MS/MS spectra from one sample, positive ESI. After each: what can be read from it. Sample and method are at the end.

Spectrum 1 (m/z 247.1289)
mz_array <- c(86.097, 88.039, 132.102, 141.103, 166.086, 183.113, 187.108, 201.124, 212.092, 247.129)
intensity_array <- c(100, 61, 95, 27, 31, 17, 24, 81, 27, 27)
label <- c("C5H12N+", "C3H6NO2+", "C6H14NO2+", "C7H13N2O+", "C9H12NO2+ (loss of CH7NO3)", "C9H15N2O2+ (loss of CH2O2 + H2O)", "C8H15N2O3+ (loss of C2H4O2)", "C9H17N2O3+ (loss of CH2O2)", "C10H14NO4+ (loss of H2O + NH3)", "C10H19N2O5+ precursor")
Level 2: aspartylleucine | C10H18N2O5 | [M+H]+ | CC(C)CC(NC(=O)C(N)CC(=O)O)C(=O)O No standard was run, so an isomer is possible. Observed at 1.4 min.

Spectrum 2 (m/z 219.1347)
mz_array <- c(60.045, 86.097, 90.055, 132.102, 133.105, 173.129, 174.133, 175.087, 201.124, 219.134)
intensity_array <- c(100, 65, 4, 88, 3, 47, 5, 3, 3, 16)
label <- c("C2H6NO+", "C5H12N+", "C3H8NO2+", "C6H14NO2+ (loss of C3H5NO2)", NA, "C8H17N2O2+ (loss of CH2O2)", NA, NA, "C9H17N2O3+ (loss of H2O)", "C9H19N2O4+ precursor")
Neutral formula C9H18N2O4 ([M+H]+); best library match Serylleucine, SMILES CC(C)CC(NC(=O)C(N)CO)C(=O)O. Regioisomers cannot be ruled out by MS2. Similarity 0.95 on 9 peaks. Observed at 1.5 min.

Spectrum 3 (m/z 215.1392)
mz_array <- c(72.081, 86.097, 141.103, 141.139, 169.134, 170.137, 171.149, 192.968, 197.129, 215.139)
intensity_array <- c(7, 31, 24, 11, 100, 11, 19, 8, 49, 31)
label <- c("C4H10N+", "C5H12N+", "C7H13N2O+ (loss of C3H6O2)", "C8H17N2+ (loss of C2H2O3)", "C9H17N2O+ (loss of CH2O2)", NA, "C9H19N2O+ (loss of CO2)", NA, "C10H17N2O2+ (loss of H2O)", "C10H19N2O3+ precursor")
Ion formula C10H19N2O3+; adduct and structure open. Possibly formed in the source. Observed at 1.5 min.

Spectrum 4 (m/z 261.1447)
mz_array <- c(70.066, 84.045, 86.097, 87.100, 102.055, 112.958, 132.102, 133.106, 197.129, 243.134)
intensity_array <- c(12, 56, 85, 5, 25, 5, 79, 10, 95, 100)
label <- c("C4H8N+", "C4H6NO+", "C5H12N+", NA, "C4H8NO2+", NA, "C6H14NO2+", NA, "C10H17N2O2+ (loss of CH2O2 + H2O)", "C11H19N2O4+ (loss of H2O)")
Ion C11H21N2O5+, likely [M+H]+ of C11H20N2O5; structure open. Class: Carboxylic acids and derivatives. Observed at 1.6 min.
Ranked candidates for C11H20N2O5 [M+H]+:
glutamylisoleucine, CCC(C)C(NC(=O)C(N)CCC(=O)O)C(=O)O: 0.43
Glu-Leu, CC(C)CC(NC(=O)C(N)CCC(=O)O)C(=O)O: 0.03
gamma-Glu-Ile, CCC(C)C(NC(=O)CCC(N)C(=O)O)C(=O)O: 0.03
something else: 0.51

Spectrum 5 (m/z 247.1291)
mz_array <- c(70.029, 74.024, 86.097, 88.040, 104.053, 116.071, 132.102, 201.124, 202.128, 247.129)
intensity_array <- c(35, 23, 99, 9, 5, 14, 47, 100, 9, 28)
label <- c("C3H4NO+", "C2H4NO2+", "C5H12N+", "C3H6NO2+", NA, "C5H10NO2+", "C6H14NO2+", "C9H17N2O3+ (loss of CH2O2)", NA, "C10H19N2O5+ precursor")
Ion C10H19N2O5+, likely [M+H]+ of C10H18N2O5; structure open. Observed at 1.6 min.
Ranked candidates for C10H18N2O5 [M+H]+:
beta-Aspartylleucine, CC(C)CC(NC(=O)CC(N)C(=O)O)C(=O)O: 0.43
Asp-Ile, CCC(C)C(NC(=O)C(N)CC(=O)O)C(=O)O: 0.03
something else: 0.54

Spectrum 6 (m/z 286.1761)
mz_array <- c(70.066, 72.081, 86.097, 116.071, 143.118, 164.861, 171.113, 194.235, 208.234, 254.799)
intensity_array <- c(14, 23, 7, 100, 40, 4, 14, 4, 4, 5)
label <- c("C4H8N+", "C4H10N+", "C5H12N+", "C5H10NO2+", "C7H15N2O+", NA, "C8H15N2O2+", NA, NA, NA)
Ion C13H24N3O4+, likely [M+H]+ of C13H23N3O4; structure open. Observed at 1.6 min.
Ranked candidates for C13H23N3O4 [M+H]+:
Ala-Val-Pro, CC(N)C(=O)NC(C(=O)N1CCCC1C(=O)O)C(C)C: 0.51
Val-Ala-Pro, CC(NC(=O)C(N)C(C)C)C(=O)N1CCCC1C(=O)O: 0.04
CC(C)CC(N)C(=O)NCC(=O)N1CCCC1C(=O)O: 0.04
something else: 0.41

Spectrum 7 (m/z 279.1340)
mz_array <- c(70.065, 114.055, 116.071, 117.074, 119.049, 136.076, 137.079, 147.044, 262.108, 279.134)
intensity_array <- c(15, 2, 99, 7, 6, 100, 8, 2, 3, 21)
label <- c("C4H8N+ pyrrolinium (proline/pyrrolidine immonium)", "C5H8NO2+ (piece *N1CCCC1C(=O)O)", "C5H10NO2+ (piece *N1CCCC1C(=O)O)", NA, "C8H7O+", "C8H10NO+ tyrosine immonium", NA, "C9H7O2+", "C14H16NO4+ (loss of NH3)", "C14H19N2O4+ precursor")
Neutral formula C14H18N2O4 ([M+H]+); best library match tyrosyl-proline, SMILES NC(Cc1ccc(O)cc1)C(=O)N1CCCC1C(=O)O. Observed at 1.7 min.

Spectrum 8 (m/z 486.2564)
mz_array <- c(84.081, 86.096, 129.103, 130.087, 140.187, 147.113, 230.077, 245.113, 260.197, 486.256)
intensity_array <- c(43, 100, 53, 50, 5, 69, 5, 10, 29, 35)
label <- c("C5H10N+", "C5H12N+", "C6H13N2O+", "C6H12NO2+", NA, "C6H15N2O2+", "C8H12N3O5+", "C10H17N2O5+", "C12H26N3O3+", "C21H36N5O8+ precursor")
Ion formula C21H36N5O8+; adduct and structure open. Class: Polypeptides. Observed at 1.8 min.
Ranked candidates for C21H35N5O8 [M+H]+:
CC(C)CC(NC(=O)C(CC(=O)O)NC(=O)C1CCC(=O)N1)C(=O)NC(CCCCN)C(=O)O (in silico): 0.12
CCC(C)C(NC(=O)C(CC(=O)O)NC(=O)C1CCC(=O)N1)C(=O)NC(CCCCN)C(=O)O (in silico): 0.03
something else: 0.85

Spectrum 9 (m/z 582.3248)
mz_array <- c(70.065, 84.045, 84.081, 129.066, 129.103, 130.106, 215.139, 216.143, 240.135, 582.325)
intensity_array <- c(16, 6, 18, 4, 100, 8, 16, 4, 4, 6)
label <- c("C4H8N+", "C4H6NO+", "C5H10N+", "C5H9N2O2+", "C6H13N2O+", NA, "C10H19N2O3+", NA, "C11H18N3O3+", "C26H44N7O8+ precursor")
Ion formula C26H44N7O8+; adduct and structure open. Observed at 1.9 min.

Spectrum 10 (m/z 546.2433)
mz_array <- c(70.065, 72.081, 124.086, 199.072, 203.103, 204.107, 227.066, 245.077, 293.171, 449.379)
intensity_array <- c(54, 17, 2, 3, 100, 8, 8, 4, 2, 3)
label <- c("C4H8N+", "C4H10N+", NA, NA, "C8H15N2O4+", NA, "C9H11N2O5+", "C9H13N2O6+", NA, NA)
Ion formula C22H36N5O11+; adduct and structure open. Observed at 1.9 min.

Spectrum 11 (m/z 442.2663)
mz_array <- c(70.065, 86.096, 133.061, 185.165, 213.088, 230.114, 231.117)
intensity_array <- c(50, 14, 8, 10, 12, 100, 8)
label <- c("C4H8N+", "C5H12N+", "C4H9N2O3+", "C10H21N2O+", "C9H13N2O4+", "C9H16N3O4+", NA)
Ion C20H36N5O6+, likely [M+H]+ of C20H35N5O6; structure open. Observed at 2.1 min.
Ranked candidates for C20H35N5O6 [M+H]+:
CC(C)CC(N)C(=O)NC(C(=O)N1CCCC1C(=O)NC(CC(N)=O)C(=O)O)C(C)C (in silico): 0.07
CCC(C)C(N)C(=O)NC(C(=O)N1CCCC1C(=O)NC(CC(N)=O)C(=O)O)C(C)C (in silico): 0.04
something else: 0.89

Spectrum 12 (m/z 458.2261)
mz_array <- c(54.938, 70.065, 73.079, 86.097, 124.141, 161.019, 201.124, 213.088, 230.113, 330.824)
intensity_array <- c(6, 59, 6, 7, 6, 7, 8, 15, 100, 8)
label <- c(NA, "C4H8N+", NA, "C5H12N+", NA, "C4H5N2O5+", "C9H17N2O3+", "C9H13N2O4+", "C9H16N3O4+", NA)
Ion C19H32N5O8+, likely [M+H]+ of C19H31N5O8; structure open. Observed at 2.1 min.
Ranked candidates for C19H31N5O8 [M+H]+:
CCC(C)C(NC(=O)C(N)CC(=O)O)C(=O)N1CCCC1C(=O)NC(CC(N)=O)C(=O)O (in silico): 0.14
something else: 0.86

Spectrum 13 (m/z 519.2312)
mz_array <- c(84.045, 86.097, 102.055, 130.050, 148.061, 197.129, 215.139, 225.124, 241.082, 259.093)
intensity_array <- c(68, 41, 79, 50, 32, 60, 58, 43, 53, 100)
label <- c("C4H6NO+", "C5H12N+", "C4H8NO2+", "C5H8NO3+", "C5H10NO4+", "C10H17N2O2+", "C10H19N2O3+", "C11H17N2O3+", "C10H13N2O5+", "C10H15N2O6+")
Ion C21H35N4O11+, likely [M+H]+ of C21H34N4O11; structure open. Observed at 2.1 min.
Ranked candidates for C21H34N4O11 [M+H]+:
CC(C)CC(NC(=O)C(N)CCC(=O)O)C(=O)NC(CCC(=O)O)C(=O)NC(CCC(=O)O)C(=O)O (in silico): 0.15
something else: 0.85

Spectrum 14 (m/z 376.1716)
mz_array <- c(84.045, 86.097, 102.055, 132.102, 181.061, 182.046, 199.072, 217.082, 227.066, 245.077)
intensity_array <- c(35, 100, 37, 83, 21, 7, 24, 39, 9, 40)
label <- c("C4H6NO+", "C5H12N+", "C4H8NO2+", "C6H14NO2+", "C8H9N2O3+", "C8H8NO4+", "C8H11N2O4+", "C8H13N2O5+", NA, "C9H13N2O6+")
Ion C15H26N3O8+, likely [M+H]+ of C15H25N3O8; structure open. Observed at 2.2 min.
Ranked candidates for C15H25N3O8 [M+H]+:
Asp-Glu-Leu, CC(C)CC(NC(=O)C(CCC(=O)O)NC(=O)C(N)CC(=O)O)C(=O)O: 0.10
Asp-Glu-Ile, CCC(C)C(NC(=O)C(CCC(=O)O)NC(=O)C(N)CC(=O)O)C(=O)O: 0.07
Glu-Asp-Ile, CCC(C)C(NC(=O)C(CC(=O)O)NC(=O)C(N)CCC(=O)O)C(=O)O: 0.04
something else: 0.79

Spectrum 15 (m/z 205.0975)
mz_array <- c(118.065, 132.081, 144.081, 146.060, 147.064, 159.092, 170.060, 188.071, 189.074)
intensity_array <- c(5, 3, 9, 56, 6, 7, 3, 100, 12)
label <- c("C8H8N+ (loss of C3H5NO2)", "C9H10N+ (loss of C2H3NO2)", "C10H10N+ (loss of CH3NO2)", "C9H8NO+ (loss of C2H5NO)", NA, "C10H11N2+ (loss of CH2O2)", "C11H8NO+ (loss of H2O + NH3)", "C11H10NO2+ (loss of NH3)", NA)
Level 2: Tryptophan | C11H12N2O2 | [M+H]+ | c12ccccc1c(CC(N)C(=O)O)c[nH]2 Could also be O=C(O)CNCc1c[nH]c2ccccc12. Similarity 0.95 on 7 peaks. Observed at 2.3 min.

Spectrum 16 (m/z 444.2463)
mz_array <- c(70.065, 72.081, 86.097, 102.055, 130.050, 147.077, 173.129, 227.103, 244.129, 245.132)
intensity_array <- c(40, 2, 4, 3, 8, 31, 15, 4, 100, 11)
label <- c("C4H8N+", NA, "C5H12N+", NA, "C5H8NO3+", "C5H11N2O3+", "C8H17N2O2+", "C10H15N2O4+", "C10H18N3O4+", NA)
Ion C19H34N5O7+, likely [M+H]+ of C19H33N5O7; structure open. Observed at 2.4 min.

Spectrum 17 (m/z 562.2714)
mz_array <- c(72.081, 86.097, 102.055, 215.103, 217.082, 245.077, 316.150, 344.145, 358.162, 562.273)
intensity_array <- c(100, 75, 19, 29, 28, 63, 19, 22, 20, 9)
label <- c("C4H10N+", "C5H12N+", "C4H8NO2+", "C9H15N2O4+", "C8H13N2O5+", "C9H13N2O6+", "C13H22N3O6+", "C14H22N3O7+", "C15H24N3O7+", "C23H40N5O11+ precursor")
Ion C23H40N5O11+, likely [M+H]+ of C23H39N5O11; structure open. Observed at 2.5 min.

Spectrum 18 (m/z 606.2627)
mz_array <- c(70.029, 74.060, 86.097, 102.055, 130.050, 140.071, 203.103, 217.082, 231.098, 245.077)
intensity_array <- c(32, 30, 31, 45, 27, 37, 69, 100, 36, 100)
label <- c("C3H4NO+", "C3H8NO+", "C5H12N+", "C4H8NO2+", "C5H8NO3+", "C7H10NO2+", "C8H15N2O4+", "C8H13N2O5+", "C9H15N2O5+", "C9H13N2O6+")
Ion C24H40N5O13+, likely [M+H]+ of C24H39N5O13; structure open. Observed at 2.8 min.

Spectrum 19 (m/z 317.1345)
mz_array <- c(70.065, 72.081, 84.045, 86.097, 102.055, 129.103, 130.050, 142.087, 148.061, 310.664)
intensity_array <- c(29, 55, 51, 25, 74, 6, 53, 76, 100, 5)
label <- c("C4H8N+", "C4H10N+", "C4H6NO+", "C5H12N+", "C4H8NO2+", "C6H13N2O+", "C5H8NO3+", "C7H12NO2+", "C5H10NO4+", NA)
Ion C13H21N2O7+, likely [M+H]+ of C13H20N2O7; structure open. Class: Carboxylic acids and derivatives. Observed at 3.0 min.
Ranked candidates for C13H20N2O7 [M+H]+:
CC(=O)C(=O)NC(C(=O)NC(CCC(=O)O)C(=O)O)C(C)C (in silico): 0.12
something else: 0.88

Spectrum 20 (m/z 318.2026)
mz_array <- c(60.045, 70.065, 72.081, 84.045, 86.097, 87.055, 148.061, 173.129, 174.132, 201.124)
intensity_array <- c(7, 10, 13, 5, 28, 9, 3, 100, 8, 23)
label <- c("C2H6NO+", "C4H8N+", "C4H10N+", "C4H6NO+", "C5H12N+", "C3H7N2O+", NA, "C8H17N2O2+", NA, "C9H17N2O3+")
Ion C14H28N3O5+, likely [M+H]+ of C14H27N3O5; structure open. Observed at 3.1 min.
Ranked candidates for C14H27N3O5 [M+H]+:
Ser-Ile-Val, CCC(C)C(NC(=O)C(N)CO)C(=O)NC(C(=O)O)C(C)C: 0.35
Ser-Leu-Val, CC(C)CC(NC(=O)C(N)CO)C(=O)NC(C(=O)O)C(C)C: 0.11
something else: 0.54

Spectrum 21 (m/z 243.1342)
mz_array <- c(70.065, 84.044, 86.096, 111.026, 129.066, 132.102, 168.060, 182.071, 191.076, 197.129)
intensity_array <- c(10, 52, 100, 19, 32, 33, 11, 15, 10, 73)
label <- c("C4H8N+", "C4H6NO+", "C5H12N+", NA, "C5H9N2O2+", "C6H14NO2+", NA, NA, NA, "C10H17N2O2+ (loss of CH2O2)")
Level 3: related to the [M+H]+ ion of Pyroglutamylvaline, CC(C)C(NC(=O)C1CCC(=O)N1)C(=O)O, with +CH2 (+14.0157 Da). 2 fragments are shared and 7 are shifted. Likely C11H18N2O4, observed as [M+H]+. The formula is firmer than the structure. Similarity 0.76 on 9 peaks. Observed at 3.3 min.

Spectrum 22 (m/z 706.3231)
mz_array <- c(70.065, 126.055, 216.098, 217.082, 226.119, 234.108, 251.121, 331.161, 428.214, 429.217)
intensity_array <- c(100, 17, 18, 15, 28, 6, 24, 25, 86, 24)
label <- c("C4H8N+", "C6H8NO2+", "C8H14N3O4+", "C8H13N2O5+", "C10H16N3O3+", "C8H16N3O5+", "C13H19N2OS+", NA, "C18H30N5O7+", NA)
Ion C32H48N7O9S+, likely [M+H]+ of C32H47N7O9S; structure open. Observed at 3.3 min.
Ranked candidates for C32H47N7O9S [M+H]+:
CSCCC(N)C(=O)NC(Cc1ccccc1)C(=O)N1CCCC1C(=O)N1CCCC1C(=O)NC(CCC(N)=O)C(=O)NC(CO)C(=O)O (in silico): 0.18
something else: 0.82

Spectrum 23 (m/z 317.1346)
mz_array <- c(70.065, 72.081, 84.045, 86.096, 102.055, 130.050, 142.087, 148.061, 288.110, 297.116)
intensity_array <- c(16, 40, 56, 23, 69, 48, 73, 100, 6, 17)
label <- c("C4H8N+", "C4H10N+", "C4H6NO+", "C5H12N+", "C4H8NO2+", "C5H8NO3+", "C7H12NO2+", "C5H10NO4+", NA, NA)
Ion C13H21N2O7+, likely [M+H]+ of C13H20N2O7; structure open. Observed at 3.4 min.
Ranked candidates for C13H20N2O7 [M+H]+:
CC(=O)C(=O)NC(C(=O)NC(CCC(=O)O)C(=O)O)C(C)C (in silico): 0.12
something else: 0.88

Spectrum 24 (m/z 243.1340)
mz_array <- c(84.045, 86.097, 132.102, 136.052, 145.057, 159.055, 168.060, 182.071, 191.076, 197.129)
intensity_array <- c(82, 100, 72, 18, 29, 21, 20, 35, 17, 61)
label <- c("C4H6NO+", "C5H12N+", "C6H14NO2+", "C8H8O2+•", NA, "C9H7N2O+ (loss of C2H12O3)", NA, NA, NA, "C10H17N2O2+ (loss of CH2O2)")
Ion formula C11H19N2O4+; adduct and structure open. Class: Carboxylic acids and derivatives. Observed at 3.5 min.

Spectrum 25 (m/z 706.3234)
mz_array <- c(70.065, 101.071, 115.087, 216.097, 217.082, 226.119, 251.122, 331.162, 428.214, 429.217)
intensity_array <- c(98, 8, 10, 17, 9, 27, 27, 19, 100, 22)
label <- c("C4H8N+", "C4H9N2O+", "C5H11N2O+", "C8H14N3O4+", "C8H13N2O5+", "C10H16N3O3+", "C13H19N2OS+", "C13H23N4O6+", NA, NA)
Ion C32H48N7O9S+, likely [M+H]+ of C32H47N7O9S; structure open. Observed at 3.5 min.
Ranked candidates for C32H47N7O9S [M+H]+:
CSCCC(N)C(=O)NC(Cc1ccccc1)C(=O)N1CCCC1C(=O)N1CCCC1C(=O)NC(CCC(N)=O)C(=O)NC(CO)C(=O)O (in silico): 0.19
something else: 0.81

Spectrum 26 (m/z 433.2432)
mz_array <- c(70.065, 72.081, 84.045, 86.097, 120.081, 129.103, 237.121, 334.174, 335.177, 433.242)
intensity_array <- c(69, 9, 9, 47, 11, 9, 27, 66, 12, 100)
label <- c("C4H8N+", "C4H10N+", "C4H6NO+", "C5H12N+", "C8H10N+", "C6H13N2O+", "C10H18N2NaO3+", "C15H25N3NaO4+ (loss of C5H9NO)", NA, "C20H34N4NaO5+ precursor")
Ion C20H34N4NaO5+, likely [M+Na]+ of C20H34N4O5; structure open. This ion alone may not settle the call. Observed at 3.6 min.

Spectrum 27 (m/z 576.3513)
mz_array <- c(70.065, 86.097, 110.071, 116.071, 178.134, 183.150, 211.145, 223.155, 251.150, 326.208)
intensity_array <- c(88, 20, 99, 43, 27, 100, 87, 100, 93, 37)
label <- c("C4H8N+", "C5H12N+", "C5H8N3+", "C5H10NO2+", "C10H16N3+", "C10H19N2O+", "C11H19N2O2+", "C11H19N4O+", NA, "C16H28N3O4+")
Ion C28H46N7O6+, likely [M+H]+ of C28H45N7O6; structure open. Observed at 3.7 min.
Ranked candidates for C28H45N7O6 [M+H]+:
CC(C)CC(NC(=O)C1CCCN1C(=O)C(CC(C)C)NC(=O)C(N)Cc1cnc[nH]1)C(=O)N1CCCC1C(=O)O: 0.30
CC(C)CC(N)C(=O)NC(Cc1cnc[nH]1)C(=O)N1CCCC1C(=O)NC(CC(C)C)C(=O)N1CCCC1C(=O)O (in silico): 0.04
something else: 0.66

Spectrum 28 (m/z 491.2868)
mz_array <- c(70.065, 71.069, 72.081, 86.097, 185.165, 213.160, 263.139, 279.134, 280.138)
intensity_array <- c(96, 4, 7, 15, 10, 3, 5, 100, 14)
label <- c("C4H8N+", NA, "C4H10N+", "C5H12N+", "C10H21N2O+", NA, "C14H19N2O3+", "C14H19N2O4+", NA)
Ion C25H39N4O6+, likely [M+H]+ of C25H38N4O6; structure open. Observed at 3.8 min.
Ranked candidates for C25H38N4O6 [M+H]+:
CCC(C)C(N)C(=O)NC(C(=O)N1CCCC1C(=O)NC(Cc1ccc(O)cc1)C(=O)O)C(C)C (in silico): 0.08
CCC(C)C(NC(=O)C(N)C(C)C)C(=O)N1CCCC1C(=O)NC(Cc1ccc(O)cc1)C(=O)O (in silico): 0.03
something else: 0.89

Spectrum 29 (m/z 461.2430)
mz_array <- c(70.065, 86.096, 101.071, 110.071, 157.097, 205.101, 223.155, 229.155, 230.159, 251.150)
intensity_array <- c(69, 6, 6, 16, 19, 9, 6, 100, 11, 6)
label <- c("C4H8N+", "C5H12N+", "C4H9N2O+", "C5H8N3+", "C7H13N2O2+", NA, NA, "C11H21N2O3+", NA, NA)
Ion formula C20H37N4O6S+; adduct and structure open. Observed at 4.0 min.

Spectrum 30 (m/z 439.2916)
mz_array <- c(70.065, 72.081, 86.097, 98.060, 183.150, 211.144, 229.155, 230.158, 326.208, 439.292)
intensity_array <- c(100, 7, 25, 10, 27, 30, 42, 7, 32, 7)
label <- c("C4H8N+", "C4H10N+", "C5H12N+", "C5H8NO+", "C10H19N2O+", "C11H19N2O2+", "C11H21N2O3+", NA, "C16H28N3O4+", "C22H39N4O5+ precursor")
Ion C22H39N4O5+, likely [M+H]+ of C22H38N4O5; structure open. Observed at 4.0 min.
Ranked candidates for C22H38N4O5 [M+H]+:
CC(C)CC(N)C(=O)N1CCCC1C(=O)N1CCCC1C(=O)NC(CC(C)C)C(=O)O: 0.04
CCC(C)C(NC(=O)C1CCCN1C(=O)C1CCCN1C(=O)C(N)CC(C)C)C(=O)O (in silico): 0.04
CCC(C)C(N)C(=O)N1CCCC1C(=O)N1CCCC1C(=O)NC(C(=O)O)C(C)CC (in silico): 0.03
CCC(C)C(N)C(=O)N1CCCC1C(=O)N1CCCC1C(=O)NC(CC(C)C)C(=O)O (in silico): 0.03
something else: 0.86

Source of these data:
Organism: Staphylococcus aureus
MS platform: Q Exactive
Preparation in this study: Culture supernatants sampled every 30 min up to 210 min; reverse phase C18 LC-MS/MS, positive electrospray, Q Exactive.
Material: culture supernatant
Method: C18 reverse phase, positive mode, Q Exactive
Medium: cation-adjusted Mueller-Hinton broth
Time: 060 min
Project: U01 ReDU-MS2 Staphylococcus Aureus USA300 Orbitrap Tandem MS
